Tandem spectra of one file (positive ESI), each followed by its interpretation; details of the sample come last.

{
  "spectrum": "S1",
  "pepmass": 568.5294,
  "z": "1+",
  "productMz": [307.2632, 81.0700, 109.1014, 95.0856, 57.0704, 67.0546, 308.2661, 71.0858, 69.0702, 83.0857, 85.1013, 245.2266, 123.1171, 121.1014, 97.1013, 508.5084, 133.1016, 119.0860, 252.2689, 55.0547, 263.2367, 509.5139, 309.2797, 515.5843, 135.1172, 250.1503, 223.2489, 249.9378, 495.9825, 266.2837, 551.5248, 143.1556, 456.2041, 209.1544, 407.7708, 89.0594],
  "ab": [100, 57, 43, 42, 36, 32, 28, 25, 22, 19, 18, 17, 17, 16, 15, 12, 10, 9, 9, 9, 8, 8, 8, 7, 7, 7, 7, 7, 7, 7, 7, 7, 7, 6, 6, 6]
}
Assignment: Best ion formula, uncertain: C35H70NO4+. RT = 8.2 min.
Peaks:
508.5084: C33H66NO2+ (C2H4O2 lost)
309.2797: C20H37O2+
307.2632: C20H35O2+
266.2837: C18H36N+
263.2367: C18H31O+
252.2689: C17H34N+
245.2266: C18H29+
209.1544: C13H21O2+
135.1172: C10H15+
133.1016: C10H13+
123.1171: C9H15+
121.1014: C9H13+
119.0860: C9H11+
109.1014: C8H13+
97.1013: C7H13+
95.0856: C7H11+
85.1013: C6H13+
83.0857: C6H11+
81.0700: C6H9+
71.0858: C5H11+
69.0702: C5H9+
67.0546: C5H7+
57.0704: C4H9+
55.0547: C4H7+

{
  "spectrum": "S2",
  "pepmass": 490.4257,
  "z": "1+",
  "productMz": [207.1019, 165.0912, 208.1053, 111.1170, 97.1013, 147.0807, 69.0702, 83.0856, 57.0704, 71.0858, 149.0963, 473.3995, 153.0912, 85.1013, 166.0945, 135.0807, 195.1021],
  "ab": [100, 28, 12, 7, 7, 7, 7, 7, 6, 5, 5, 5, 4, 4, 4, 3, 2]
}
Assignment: alpha-TOCHOPHERYL ACETATE, C31H52O3, [M+NH4]+, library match (level 2). SMILES CC(=O)Oc1c(C)c(C)c2c(c1C)CCC(C)(CCCC(C)CCCC(C)CCCC(C)C)O2 Branching and double-bond position are not determined by this spectrum. Class: Lipids and lipid-like molecules > Prenol lipids. RT = 8.0 min.
Peaks:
207.1019: C12H15O3+
195.1021: C11H15O3+
165.0912: C10H13O2+
153.0912: C9H13O2+
149.0963: C10H13O+
147.0807: C10H11O+
135.0807: C9H11O+
111.1170: C8H15+
97.1013: C7H13+
85.1013: C6H13+
83.0856: C6H11+
71.0858: C5H11+
69.0702: C5H9+
57.0704: C4H9+

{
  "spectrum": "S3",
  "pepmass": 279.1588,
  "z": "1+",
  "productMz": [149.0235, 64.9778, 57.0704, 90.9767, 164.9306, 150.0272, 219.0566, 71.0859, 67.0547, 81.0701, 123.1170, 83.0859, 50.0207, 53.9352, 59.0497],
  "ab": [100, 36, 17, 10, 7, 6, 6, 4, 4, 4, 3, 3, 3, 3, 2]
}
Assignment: Ion C16H23O4+, likely [M+H]+ of C16H22O4; structure open. Class: Benzene and substituted derivatives. RT = 5.9 min.
Candidates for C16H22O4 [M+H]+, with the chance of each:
Dibutyl phthalate, CCCCOC(=O)c1ccccc1C(=O)OCCCC, p=0.13
Octyl hydrogen phthalate, CCCCCCCCOC(=O)c1ccccc1C(=O)O, p=0.06
Diisobutyl phthalate, CC(C)COC(=O)c1ccccc1C(=O)OCC(C)C, p=0.04
something else, p=0.77
Peaks:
149.0235: C8H5O3+
71.0859: C5H11+
57.0704: C4H9+

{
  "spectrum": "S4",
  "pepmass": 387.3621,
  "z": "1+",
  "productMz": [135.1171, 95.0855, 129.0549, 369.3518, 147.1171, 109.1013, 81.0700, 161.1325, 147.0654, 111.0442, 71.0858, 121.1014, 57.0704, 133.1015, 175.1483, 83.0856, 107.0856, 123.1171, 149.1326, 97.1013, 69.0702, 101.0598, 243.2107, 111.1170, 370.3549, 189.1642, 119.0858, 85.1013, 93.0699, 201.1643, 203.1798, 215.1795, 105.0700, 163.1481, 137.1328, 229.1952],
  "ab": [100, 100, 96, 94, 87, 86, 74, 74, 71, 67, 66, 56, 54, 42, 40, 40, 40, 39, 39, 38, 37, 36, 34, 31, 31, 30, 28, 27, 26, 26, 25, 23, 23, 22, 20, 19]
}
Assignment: The ion is C27H47O+. RT = 7.5 min.
Peaks:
369.3518: C27H45+ (H2O lost)
243.2107: C18H27+
229.1952: C17H25+
215.1795: C16H23+
203.1798: C15H23+
201.1643: C15H21+
189.1642: C14H21+
175.1483: C13H19+
163.1481: C12H19+
161.1325: C12H17+
149.1326: C11H17+
147.1171: C11H15+
137.1328: C10H17+
135.1171: C10H15+
133.1015: C10H13+
123.1171: C9H15+
121.1014: C9H13+
119.0858: C9H11+
111.1170: C8H15+
109.1013: C8H13+
107.0856: C8H11+
105.0700: C8H9+
97.1013: C7H13+
95.0855: C7H11+
93.0699: C7H9+
85.1013: C6H13+
83.0856: C6H11+
81.0700: C6H9+
71.0858: C5H11+
69.0702: C5H9+
57.0704: C4H9+

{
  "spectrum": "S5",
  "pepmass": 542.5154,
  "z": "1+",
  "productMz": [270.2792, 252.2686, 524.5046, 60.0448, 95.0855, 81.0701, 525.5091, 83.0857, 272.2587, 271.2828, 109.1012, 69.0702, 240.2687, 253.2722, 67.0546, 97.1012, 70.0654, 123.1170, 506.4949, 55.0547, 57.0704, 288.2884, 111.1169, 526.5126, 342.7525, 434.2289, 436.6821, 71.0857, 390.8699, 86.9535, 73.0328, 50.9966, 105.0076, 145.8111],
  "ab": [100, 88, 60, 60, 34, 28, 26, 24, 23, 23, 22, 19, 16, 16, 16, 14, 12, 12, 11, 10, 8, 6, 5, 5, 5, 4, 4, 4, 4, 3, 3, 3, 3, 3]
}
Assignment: Ion C33H68NO4+, likely [M+H]+ of C33H67NO4; structure open. Class: Sphingolipids. RT = 7.5 min.
Peaks:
524.5046: C33H66NO3+ (H2O lost)
506.4949: C33H64NO2+ (2 H2O lost)
272.2587: C16H34NO2+
270.2792: C17H36NO+
252.2686: C17H34N+
240.2687: C16H34N+
123.1170: C9H15+
111.1169: C8H15+
109.1012: C8H13+
97.1012: C7H13+
95.0855: C7H11+
83.0857: C6H11+
81.0701: C6H9+
70.0654: C4H8N+
69.0702: C5H9+
67.0546: C5H7+
60.0448: C2H6NO+
57.0704: C4H9+
55.0547: C4H7+

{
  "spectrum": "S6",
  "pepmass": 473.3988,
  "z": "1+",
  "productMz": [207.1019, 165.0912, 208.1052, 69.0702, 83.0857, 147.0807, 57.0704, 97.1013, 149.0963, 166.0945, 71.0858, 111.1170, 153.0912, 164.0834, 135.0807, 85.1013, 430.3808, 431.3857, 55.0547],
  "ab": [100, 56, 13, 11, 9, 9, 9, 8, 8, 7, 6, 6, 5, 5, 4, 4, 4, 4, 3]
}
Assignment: [M+H]+ of alpha-TOCHOPHERYL ACETATE (C31H52O3); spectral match. CC(=O)Oc1c(C)c(C)c2c(c1C)CCC(C)(CCCC(C)CCCC(C)CCCC(C)C)O2 Chain isomers are possible. Belongs to Lipids and lipid-like molecules / Prenol lipids. RT = 8.0 min.
Peaks:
207.1019: C12H15O3+
165.0912: C10H13O2+
153.0912: C9H13O2+
149.0963: C10H13O+
147.0807: C10H11O+
135.0807: C9H11O+
111.1170: C8H15+
97.1013: C7H13+
85.1013: C6H13+
83.0857: C6H11+
71.0858: C5H11+
69.0702: C5H9+
57.0704: C4H9+
55.0547: C4H7+

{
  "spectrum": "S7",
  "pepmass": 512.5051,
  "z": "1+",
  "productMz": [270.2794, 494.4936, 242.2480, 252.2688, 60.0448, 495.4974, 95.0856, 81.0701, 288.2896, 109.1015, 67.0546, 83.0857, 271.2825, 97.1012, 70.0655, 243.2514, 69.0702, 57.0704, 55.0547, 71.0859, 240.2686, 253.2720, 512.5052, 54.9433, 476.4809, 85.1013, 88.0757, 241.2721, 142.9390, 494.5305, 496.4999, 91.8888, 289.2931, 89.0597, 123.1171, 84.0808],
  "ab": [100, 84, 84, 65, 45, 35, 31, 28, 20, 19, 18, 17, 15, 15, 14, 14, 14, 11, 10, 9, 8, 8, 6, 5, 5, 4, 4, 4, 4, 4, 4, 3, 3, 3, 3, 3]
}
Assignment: Ion C32H66NO3+, likely [M+H]+ of C32H65NO3; structure open. Class: Sphingolipids. RT = 7.3 min.
Peaks:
512.5052: precursor
494.4936: C32H64NO2+ (H2O lost)
288.2896: C17H38NO2+
270.2794: C17H36NO+
252.2688: C17H34N+
242.2480: C15H32NO+
240.2686: C16H34N+
109.1015: C8H13+
97.1012: C7H13+
95.0856: C7H11+
85.1013: C6H13+
83.0857: C6H11+
81.0701: C6H9+
71.0859: C5H11+
70.0655: C4H8N+
69.0702: C5H9+
67.0546: C5H7+
60.0448: C2H6NO+
57.0704: C4H9+
55.0547: C4H7+

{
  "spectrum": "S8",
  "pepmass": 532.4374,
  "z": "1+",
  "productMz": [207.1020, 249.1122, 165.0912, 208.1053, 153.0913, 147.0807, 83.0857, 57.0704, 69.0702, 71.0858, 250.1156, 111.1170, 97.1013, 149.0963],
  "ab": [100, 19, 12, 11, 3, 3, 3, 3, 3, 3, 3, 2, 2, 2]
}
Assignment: Level 3: related to the [M+NH4]+ ion of alpha-TOCHOPHERYL ACETATE, CC(=O)Oc1c(C)c(C)c2c(c1C)CCC(C)(CCCC(C)CCCC(C)CCCC(C)C)O2, with +C2H2O (+42.0106 Da). So [M+NH4]+ of C33H54O4. The link is tentative. RT = 7.4 min.
Peaks:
249.1122: C14H17O4+
207.1020: C12H15O3+
165.0912: C10H13O2+
153.0913: C9H13O2+
149.0963: C10H13O+
147.0807: C10H11O+
111.1170: C8H15+
97.1013: C7H13+
83.0857: C6H11+
71.0858: C5H11+
69.0702: C5H9+
57.0704: C4H9+

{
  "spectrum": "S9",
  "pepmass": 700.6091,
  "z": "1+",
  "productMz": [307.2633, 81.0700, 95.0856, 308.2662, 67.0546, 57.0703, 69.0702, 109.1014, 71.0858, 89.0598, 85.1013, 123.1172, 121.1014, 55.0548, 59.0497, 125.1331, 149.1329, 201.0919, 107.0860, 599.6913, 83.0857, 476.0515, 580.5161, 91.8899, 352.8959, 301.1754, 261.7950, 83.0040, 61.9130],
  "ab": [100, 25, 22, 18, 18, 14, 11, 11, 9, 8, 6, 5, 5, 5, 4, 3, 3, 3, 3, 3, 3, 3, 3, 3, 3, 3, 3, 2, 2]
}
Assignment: The ion is best explained as C41H82NO7+. RT = 7.5 min.
Peaks:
307.2633: C20H35O2+
123.1172: C9H15+
121.1014: C9H13+
109.1014: C8H13+
95.0856: C7H11+
85.1013: C6H13+
81.0700: C6H9+
71.0858: C5H11+
69.0702: C5H9+
67.0546: C5H7+
59.0497: C3H7O+
57.0703: C4H9+
55.0548: C4H7+

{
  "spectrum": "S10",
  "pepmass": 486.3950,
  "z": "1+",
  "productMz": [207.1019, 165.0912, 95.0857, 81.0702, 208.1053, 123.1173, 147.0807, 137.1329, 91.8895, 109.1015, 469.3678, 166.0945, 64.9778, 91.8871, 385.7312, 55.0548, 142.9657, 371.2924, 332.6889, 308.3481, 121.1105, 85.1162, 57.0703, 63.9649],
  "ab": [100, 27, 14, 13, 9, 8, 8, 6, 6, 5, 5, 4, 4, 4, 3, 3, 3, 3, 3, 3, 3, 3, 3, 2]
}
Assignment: Ion C31H52NO3+, likely [M+NH4]+ of C31H48O3; structure open. Class: Prenol lipids. RT = 7.0 min.
Candidates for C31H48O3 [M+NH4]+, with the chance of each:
CC(=O)Oc1c(C)c(C)c2c(c1C)CCC(C)(CCCC(C)CCC=C(C)CCC=C(C)C)O2 (in silico), p=0.21
something else, p=0.79
Peaks:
469.3678: C31H49O3+ (NH3 lost)
207.1019: C12H15O3+
165.0912: C10H13O2+
147.0807: C10H11O+
137.1329: C10H17+
123.1173: C9H15+
109.1015: C8H13+
95.0857: C7H11+
81.0702: C6H9+

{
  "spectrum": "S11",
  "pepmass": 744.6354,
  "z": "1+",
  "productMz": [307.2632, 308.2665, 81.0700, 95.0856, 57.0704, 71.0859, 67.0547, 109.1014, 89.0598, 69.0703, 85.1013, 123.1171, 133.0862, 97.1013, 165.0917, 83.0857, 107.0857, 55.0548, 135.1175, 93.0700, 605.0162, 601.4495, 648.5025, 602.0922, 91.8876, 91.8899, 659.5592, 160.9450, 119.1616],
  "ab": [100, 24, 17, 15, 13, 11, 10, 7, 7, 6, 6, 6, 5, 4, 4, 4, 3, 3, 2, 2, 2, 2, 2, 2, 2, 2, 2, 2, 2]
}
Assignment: Best formula C43H85NO8 as [M+H]+; not identified further. RT = 7.6 min.
Peaks:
307.2632: C20H35O2+
123.1171: C9H15+
109.1014: C8H13+
97.1013: C7H13+
95.0856: C7H11+
85.1013: C6H13+
81.0700: C6H9+
71.0859: C5H11+
69.0703: C5H9+
67.0547: C5H7+
57.0704: C4H9+

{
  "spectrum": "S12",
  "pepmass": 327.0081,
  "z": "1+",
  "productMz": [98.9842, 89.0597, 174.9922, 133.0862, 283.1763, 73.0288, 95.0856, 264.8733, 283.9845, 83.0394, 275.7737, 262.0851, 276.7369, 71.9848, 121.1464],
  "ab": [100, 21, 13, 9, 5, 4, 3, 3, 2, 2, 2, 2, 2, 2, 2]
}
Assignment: The ion is C9H19Cl3O4P+. Class: Organic phosphoric acids and derivatives. RT = 5.9 min.
Candidates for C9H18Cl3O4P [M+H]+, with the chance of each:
Tris(1-chloro-2-propyl)phosphate, CC(CCl)OP(=O)(OC(C)CCl)OC(C)CCl, p=0.28
bis(1-chloropropan-2-yl) 2-chloropropyl phosphate, CC(Cl)COP(=O)(OC(C)CCl)OC(C)CCl, p=0.05
Tris(2-chloropropyl) phosphate, CC(Cl)COP(=O)(OCC(C)Cl)OCC(C)Cl, p=0.04
something else, p=0.63

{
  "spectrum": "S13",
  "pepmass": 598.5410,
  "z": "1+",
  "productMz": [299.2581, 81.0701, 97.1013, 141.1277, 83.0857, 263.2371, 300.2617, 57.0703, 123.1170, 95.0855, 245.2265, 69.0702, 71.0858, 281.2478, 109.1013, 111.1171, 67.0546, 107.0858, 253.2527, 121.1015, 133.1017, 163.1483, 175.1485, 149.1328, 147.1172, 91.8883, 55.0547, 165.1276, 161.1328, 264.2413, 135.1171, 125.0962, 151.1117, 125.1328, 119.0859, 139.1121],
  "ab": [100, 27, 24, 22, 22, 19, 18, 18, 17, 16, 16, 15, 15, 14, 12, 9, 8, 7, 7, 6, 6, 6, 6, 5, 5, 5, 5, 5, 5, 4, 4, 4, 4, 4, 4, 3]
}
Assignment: Ion C36H72NO5+, likely [M+NH4]+ of C36H68O5; structure open. RT = 7.5 min.
Peaks:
299.2581: C18H35O3+
281.2478: C18H33O2+
263.2371: C18H31O+
253.2527: C17H33O+
245.2265: C18H29+
175.1485: C13H19+
165.1276: C11H17O+
163.1483: C12H19+
161.1328: C12H17+
149.1328: C11H17+
147.1172: C11H15+
141.1277: C9H17O+
135.1171: C10H15+
133.1017: C10H13+
123.1170: C9H15+
121.1015: C9H13+
111.1171: C8H15+
109.1013: C8H13+
107.0858: C8H11+
97.1013: C7H13+
95.0855: C7H11+
83.0857: C6H11+
81.0701: C6H9+
71.0858: C5H11+
69.0702: C5H9+
67.0546: C5H7+
57.0703: C4H9+
55.0547: C4H7+

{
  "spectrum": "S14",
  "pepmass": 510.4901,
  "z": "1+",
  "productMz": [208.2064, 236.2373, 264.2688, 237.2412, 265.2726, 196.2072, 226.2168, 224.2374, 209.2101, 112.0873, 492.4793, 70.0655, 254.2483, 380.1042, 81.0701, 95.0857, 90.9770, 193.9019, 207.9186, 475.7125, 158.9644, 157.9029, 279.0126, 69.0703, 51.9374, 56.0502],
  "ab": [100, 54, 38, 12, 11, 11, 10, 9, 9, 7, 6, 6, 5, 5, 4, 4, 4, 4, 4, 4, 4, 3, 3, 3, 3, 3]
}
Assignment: [M+H]+ of Cer 32:1;O2, C32H63NO3. RT = 7.2 min.
Peaks:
492.4793: C32H62NO2+ (H2O lost)
264.2688: C18H34N+
254.2483: C16H32NO+
236.2373: C16H30N+
226.2168: C14H28NO+
224.2374: C15H30N+
208.2064: C14H26N+
196.2072: C13H26N+
95.0857: C7H11+
81.0701: C6H9+
70.0655: C4H8N+

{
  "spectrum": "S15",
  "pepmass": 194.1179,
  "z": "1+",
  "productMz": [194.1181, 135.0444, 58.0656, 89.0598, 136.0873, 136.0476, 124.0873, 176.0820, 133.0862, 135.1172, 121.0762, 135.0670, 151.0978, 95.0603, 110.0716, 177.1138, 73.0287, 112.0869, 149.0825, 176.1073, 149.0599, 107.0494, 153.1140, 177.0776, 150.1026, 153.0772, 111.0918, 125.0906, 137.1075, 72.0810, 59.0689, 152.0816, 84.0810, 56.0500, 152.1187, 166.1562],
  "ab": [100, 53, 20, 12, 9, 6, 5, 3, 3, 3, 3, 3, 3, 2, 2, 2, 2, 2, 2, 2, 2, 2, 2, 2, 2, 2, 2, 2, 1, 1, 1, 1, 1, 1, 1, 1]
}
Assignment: The ion is C11H16NO2+. RT = 8.3 min.
Candidates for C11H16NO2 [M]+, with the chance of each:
(4-carboxyphenyl)methyl-trimethylazanium, C[N+](C)(C)Cc1ccc(C(=O)O)cc1, p=0.41
something else, p=0.59
Peaks:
194.1181: precursor
135.1172: C10H15+ (CHNO2 lost)
135.0444: C8H7O2+ (C3H9N lost)
73.0287: C3H5O2+
58.0656: C3H8N+

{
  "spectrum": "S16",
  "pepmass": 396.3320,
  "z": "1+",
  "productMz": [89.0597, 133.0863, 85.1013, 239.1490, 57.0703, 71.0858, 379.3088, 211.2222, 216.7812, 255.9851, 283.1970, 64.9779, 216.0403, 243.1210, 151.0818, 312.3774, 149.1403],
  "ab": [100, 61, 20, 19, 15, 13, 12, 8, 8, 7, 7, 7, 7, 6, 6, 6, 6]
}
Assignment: Ion C20H46NO6+, likely [M+NH4]+ of C20H42O6; structure open. Class: Organooxygen compounds. RT = 5.4 min.
Candidates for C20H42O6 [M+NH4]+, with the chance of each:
2-[2-[2-[2-(2-decoxyethoxy)ethoxy]ethoxy]ethoxy]ethanol, CCCCCCCCCCOCCOCCOCCOCCOCCO, p=0.52
CCCCC(C)CCCCOCCOCCOCCOCCOCCO, p=0.06
CCCCCCC(C)CCOCCOCCOCCOCCOCCO, p=0.05
CC(C)CCCCCCCOCCOCCOCCOCCOCCO, p=0.04
CCCCCC(C)CCCOCCOCCOCCOCCOCCO, p=0.04
something else, p=0.29
Peaks:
239.1490: C10H23O6+
133.0863: C6H13O3+
89.0597: C4H9O2+
85.1013: C6H13+
71.0858: C5H11+
57.0703: C4H9+

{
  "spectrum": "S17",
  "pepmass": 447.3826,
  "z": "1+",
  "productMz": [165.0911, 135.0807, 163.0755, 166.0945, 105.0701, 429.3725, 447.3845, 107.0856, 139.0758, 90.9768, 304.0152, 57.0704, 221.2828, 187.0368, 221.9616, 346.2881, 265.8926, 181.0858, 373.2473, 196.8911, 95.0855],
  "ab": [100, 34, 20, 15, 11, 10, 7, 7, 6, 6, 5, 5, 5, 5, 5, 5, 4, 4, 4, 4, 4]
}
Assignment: The ion is C29H51O3+. Class: Prenol lipids. RT = 7.4 min.
Peaks:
447.3845: precursor
429.3725: C29H49O2+ (H2O lost)
181.0858: C10H13O3+
165.0911: C10H13O2+
163.0755: C10H11O2+
139.0758: C8H11O2+
135.0807: C9H11O+
107.0856: C8H11+
105.0701: C8H9+
95.0855: C7H11+
57.0704: C4H9+

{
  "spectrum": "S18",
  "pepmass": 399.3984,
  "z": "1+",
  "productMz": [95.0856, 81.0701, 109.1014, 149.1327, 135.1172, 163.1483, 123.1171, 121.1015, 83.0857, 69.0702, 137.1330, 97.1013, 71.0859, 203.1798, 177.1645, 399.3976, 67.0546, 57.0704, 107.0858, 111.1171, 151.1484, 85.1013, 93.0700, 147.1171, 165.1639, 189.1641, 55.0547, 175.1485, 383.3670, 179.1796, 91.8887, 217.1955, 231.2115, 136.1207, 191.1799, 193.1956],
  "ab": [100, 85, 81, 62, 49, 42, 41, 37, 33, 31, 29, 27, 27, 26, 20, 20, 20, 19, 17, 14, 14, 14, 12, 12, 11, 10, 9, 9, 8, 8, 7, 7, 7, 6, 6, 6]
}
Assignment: The ion is C29H51+. Class: Steroids and steroid derivatives. RT = 8.0 min.
Peaks:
399.3976: precursor
383.3670: C28H47+ (CH4 lost)
231.2115: C17H27+
217.1955: C16H25+
203.1798: C15H23+
193.1956: C14H25+
191.1799: C14H23+
189.1641: C14H21+
179.1796: C13H23+
177.1645: C13H21+
175.1485: C13H19+
165.1639: C12H21+
163.1483: C12H19+
151.1484: C11H19+
149.1327: C11H17+
147.1171: C11H15+
137.1330: C10H17+
135.1172: C10H15+
123.1171: C9H15+
121.1015: C9H13+
111.1171: C8H15+
109.1014: C8H13+
107.0858: C8H11+
97.1013: C7H13+
95.0856: C7H11+
93.0700: C7H9+
85.1013: C6H13+
83.0857: C6H11+
81.0701: C6H9+
71.0859: C5H11+
69.0702: C5H9+
67.0546: C5H7+
57.0704: C4H9+
55.0547: C4H7+

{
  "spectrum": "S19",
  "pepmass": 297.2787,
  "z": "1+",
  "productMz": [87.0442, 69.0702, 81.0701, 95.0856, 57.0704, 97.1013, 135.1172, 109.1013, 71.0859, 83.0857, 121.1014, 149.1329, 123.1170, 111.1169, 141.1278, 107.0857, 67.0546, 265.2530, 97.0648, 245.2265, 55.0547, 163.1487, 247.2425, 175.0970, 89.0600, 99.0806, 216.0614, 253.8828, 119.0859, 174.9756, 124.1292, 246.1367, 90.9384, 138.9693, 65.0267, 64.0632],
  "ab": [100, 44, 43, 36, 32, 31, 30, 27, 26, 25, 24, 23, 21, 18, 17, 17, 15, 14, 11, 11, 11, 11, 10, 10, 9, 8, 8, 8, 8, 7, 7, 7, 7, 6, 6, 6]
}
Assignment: Ion C19H37O2+, likely [M+H]+ of C19H36O2; structure open. Class: Fatty Acyls. RT = 9.0 min.
Peaks:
265.2530: C18H33O+ (CH4O lost)
247.2425: C18H31+ (CH6O2 lost)
245.2265: C18H29+ (CH8O2 lost)
163.1487: C12H19+
149.1329: C11H17+
141.1278: C9H17O+
135.1172: C10H15+
123.1170: C9H15+
121.1014: C9H13+
119.0859: C9H11+
111.1169: C8H15+
109.1013: C8H13+
107.0857: C8H11+
99.0806: C6H11O+
97.1013: C7H13+
97.0648: C6H9O+
95.0856: C7H11+
87.0442: C4H7O2+
83.0857: C6H11+
81.0701: C6H9+
71.0859: C5H11+
69.0702: C5H9+
67.0546: C5H7+
57.0704: C4H9+
55.0547: C4H7+

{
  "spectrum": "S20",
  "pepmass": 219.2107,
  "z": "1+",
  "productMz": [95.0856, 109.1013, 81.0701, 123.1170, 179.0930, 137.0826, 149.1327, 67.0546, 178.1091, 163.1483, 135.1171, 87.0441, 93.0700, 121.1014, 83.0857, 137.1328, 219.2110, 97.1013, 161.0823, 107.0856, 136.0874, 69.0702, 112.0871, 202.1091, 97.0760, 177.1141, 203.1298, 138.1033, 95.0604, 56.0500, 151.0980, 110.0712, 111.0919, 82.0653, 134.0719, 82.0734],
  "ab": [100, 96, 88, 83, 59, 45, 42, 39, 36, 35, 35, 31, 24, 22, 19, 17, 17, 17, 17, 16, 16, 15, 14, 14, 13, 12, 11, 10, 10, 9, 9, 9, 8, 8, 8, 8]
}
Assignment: The ion is C16H27+. RT = 8.1 min.
Peaks:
219.2110: precursor
163.1483: C12H19+ (C4H8 lost)
149.1327: C11H17+ (C5H10 lost)
137.1328: C10H17+ (C6H10 lost)
135.1171: C10H15+ (C6H12 lost)
123.1170: C9H15+ (C7H12 lost)
121.1014: C9H13+ (C7H14 lost)
109.1013: C8H13+
107.0856: C8H11+
97.1013: C7H13+
95.0856: C7H11+
93.0700: C7H9+
83.0857: C6H11+
81.0701: C6H9+
69.0702: C5H9+
67.0546: C5H7+

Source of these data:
MS platform: Q Exactive
Study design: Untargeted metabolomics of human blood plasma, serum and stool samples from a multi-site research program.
Run type: blank
Data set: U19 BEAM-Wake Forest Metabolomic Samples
